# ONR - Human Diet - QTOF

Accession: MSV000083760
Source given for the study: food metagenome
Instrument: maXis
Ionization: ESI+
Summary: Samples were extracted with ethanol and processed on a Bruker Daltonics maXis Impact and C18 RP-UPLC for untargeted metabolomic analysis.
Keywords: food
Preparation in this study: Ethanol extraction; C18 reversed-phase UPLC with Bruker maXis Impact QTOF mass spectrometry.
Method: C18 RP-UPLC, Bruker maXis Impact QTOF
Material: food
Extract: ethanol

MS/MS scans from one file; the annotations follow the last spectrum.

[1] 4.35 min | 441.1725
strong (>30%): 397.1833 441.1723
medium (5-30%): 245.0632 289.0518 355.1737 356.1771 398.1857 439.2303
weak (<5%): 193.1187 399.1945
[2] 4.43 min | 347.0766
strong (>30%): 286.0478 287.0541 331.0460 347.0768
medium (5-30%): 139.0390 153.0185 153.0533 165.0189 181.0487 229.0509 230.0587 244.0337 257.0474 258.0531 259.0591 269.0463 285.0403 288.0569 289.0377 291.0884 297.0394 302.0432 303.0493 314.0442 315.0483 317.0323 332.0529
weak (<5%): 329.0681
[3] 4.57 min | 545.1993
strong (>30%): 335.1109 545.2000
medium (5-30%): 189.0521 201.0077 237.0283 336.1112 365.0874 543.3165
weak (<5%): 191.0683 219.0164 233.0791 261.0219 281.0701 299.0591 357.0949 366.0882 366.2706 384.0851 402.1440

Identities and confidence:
1 (441.1725): Likely formula C19H30O10 ([M+Na]+, ion C19H30NaO10+).
Fragment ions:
245.0632 C8H14NaO7+
355.1737 C16H28NaO7+
397.1833 C18H30NaO8+
441.1723 C19H30NaO10+ (precursor)
2 (347.0766): Syringetin, COc1cc(-c2oc3cc(O)cc(O)c3c(=O)c2O)cc(OC)c1O or a close isomer (C17H14O8, [M+H]+).
Fragment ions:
139.0390 C7H7O3+
153.0185 C7H5O4+
165.0189 C8H5O4+
181.0487 C9H9O4+
258.0531 C14H10O5+•
259.0591 C14H11O5+
285.0403 C15H9O6+
286.0478 C15H10O6+•
287.0541 C15H11O6+
297.0394 C16H9O6+
303.0493 C15H11O7+
331.0460 C16H11O8+
332.0529 C16H12O8+•
347.0768 C17H15O8+ (precursor)
Chance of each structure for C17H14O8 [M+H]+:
Syringetin, COc1cc(-c2oc3cc(O)cc(O)c3c(=O)c2O)cc(OC)c1O 0.16
other 0.84
3 (545.1993): Composition C26H34NaO11+; not identified further.
Fragment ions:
189.0521 C9H10NaO3+
299.0591 C7H16NaO11+
335.1109 C15H20NaO7+
365.0874 C17H17O9+
545.2000 C26H34NaO11+ (precursor)
